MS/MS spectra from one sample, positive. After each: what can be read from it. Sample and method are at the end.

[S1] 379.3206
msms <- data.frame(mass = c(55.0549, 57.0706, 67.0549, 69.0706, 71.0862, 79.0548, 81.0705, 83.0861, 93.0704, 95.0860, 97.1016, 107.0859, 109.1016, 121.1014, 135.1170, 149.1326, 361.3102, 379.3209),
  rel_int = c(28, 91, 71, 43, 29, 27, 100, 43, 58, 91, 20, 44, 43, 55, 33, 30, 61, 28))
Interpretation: The ion is C24H43O3+. (p = 0.98). It comes off at 5.1 min.
Peak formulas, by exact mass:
- 379.3209 C24H43O3+ (precursor)
- 361.3102 C24H41O2+ (loss of H2O)
- 149.1326 C11H17+
- 135.1170 C10H15+
- 121.1014 C9H13+
- 109.1016 C8H13+
- 107.0859 C8H11+
- 97.1016 C7H13+
- 95.0860 C7H11+
- 93.0704 C7H9+
- 83.0861 C6H11+
- 81.0705 C6H9+
- 79.0548 C6H7+
- 71.0862 C5H11+
- 69.0706 C5H9+
- 67.0549 C5H7+
- 57.0706 C4H9+
- 55.0549 C4H7+

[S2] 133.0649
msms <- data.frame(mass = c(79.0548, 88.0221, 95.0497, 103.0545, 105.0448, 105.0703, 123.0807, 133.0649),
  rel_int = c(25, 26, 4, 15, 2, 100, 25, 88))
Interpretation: The ion is C9H9O+. Class: Benzene and substituted derivatives. (p = 1.00). It comes off at 5.0 min.
Peak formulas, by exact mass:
- 133.0649 C9H9O+ (precursor)
- 105.0703 C8H9+ (loss of CO)
- 103.0545 C8H7+ (loss of CH2O)
- 95.0497 C6H7O+ (loss of C3H2)
- 79.0548 C6H7+ (loss of C3H2O)

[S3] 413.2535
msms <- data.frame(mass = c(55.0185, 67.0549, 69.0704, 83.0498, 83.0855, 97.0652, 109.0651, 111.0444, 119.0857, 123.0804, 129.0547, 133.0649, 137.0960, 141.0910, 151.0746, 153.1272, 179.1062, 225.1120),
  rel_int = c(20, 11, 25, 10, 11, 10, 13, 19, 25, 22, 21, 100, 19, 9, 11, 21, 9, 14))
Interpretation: Ion C22H37O7+, likely [M+H]+ of C22H36O7; structure open. (p = 0.93). It comes off at 5.0 min.
Peak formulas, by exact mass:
- 225.1120 C12H17O4+
- 179.1062 C11H15O2+
- 153.1272 C10H17O+
- 141.0910 C8H13O2+
- 137.0960 C9H13O+
- 133.0649 C9H9O+
- 129.0547 C6H9O3+
- 123.0804 C8H11O+
- 119.0857 C9H11+
- 111.0444 C6H7O2+
- 109.0651 C7H9O+
- 97.0652 C6H9O+
- 83.0855 C6H11+
- 83.0498 C5H7O+
- 69.0704 C5H9+
- 67.0549 C5H7+
- 55.0185 C3H3O+

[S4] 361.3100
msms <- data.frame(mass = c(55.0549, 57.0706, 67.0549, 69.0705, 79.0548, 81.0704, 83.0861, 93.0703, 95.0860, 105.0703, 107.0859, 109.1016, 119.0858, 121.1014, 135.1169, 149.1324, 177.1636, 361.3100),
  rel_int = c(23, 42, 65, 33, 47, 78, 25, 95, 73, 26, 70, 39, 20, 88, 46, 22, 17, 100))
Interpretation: The ion is C24H41O2+. Class: Fatty Acyls. (p = 1.00). It comes off at 5.1 min.
Peak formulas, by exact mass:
- 361.3100 C24H41O2+ (precursor)
- 177.1636 C13H21+
- 149.1324 C11H17+
- 135.1169 C10H15+
- 121.1014 C9H13+
- 119.0858 C9H11+
- 109.1016 C8H13+
- 107.0859 C8H11+
- 105.0703 C8H9+
- 95.0860 C7H11+
- 93.0703 C7H9+
- 83.0861 C6H11+
- 81.0704 C6H9+
- 79.0548 C6H7+
- 69.0705 C5H9+
- 67.0549 C5H7+
- 57.0706 C4H9+
- 55.0549 C4H7+

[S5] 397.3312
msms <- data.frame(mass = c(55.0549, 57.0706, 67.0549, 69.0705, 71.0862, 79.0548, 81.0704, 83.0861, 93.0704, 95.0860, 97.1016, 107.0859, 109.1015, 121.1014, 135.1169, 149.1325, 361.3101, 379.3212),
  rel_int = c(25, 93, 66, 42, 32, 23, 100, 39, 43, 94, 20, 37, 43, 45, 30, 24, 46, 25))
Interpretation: The ion is C24H45O4+. (p = 0.97). It comes off at 5.1 min.
Peak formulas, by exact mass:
- 379.3212 C24H43O3+ (loss of H2O)
- 361.3101 C24H41O2+ (loss of 2 H2O)
- 149.1325 C11H17+
- 135.1169 C10H15+
- 121.1014 C9H13+
- 109.1015 C8H13+
- 107.0859 C8H11+
- 97.1016 C7H13+
- 95.0860 C7H11+
- 93.0704 C7H9+
- 83.0861 C6H11+
- 81.0704 C6H9+
- 79.0548 C6H7+
- 71.0862 C5H11+
- 69.0705 C5H9+
- 67.0549 C5H7+
- 57.0706 C4H9+
- 55.0549 C4H7+

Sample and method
Listed for the study as a whole: Botrytis cinerea, Bacillus subtilis
MS platform: Q Exactive HF
Run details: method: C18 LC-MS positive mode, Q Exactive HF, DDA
Study: Botrytis-Bacillus - Interaction
Repository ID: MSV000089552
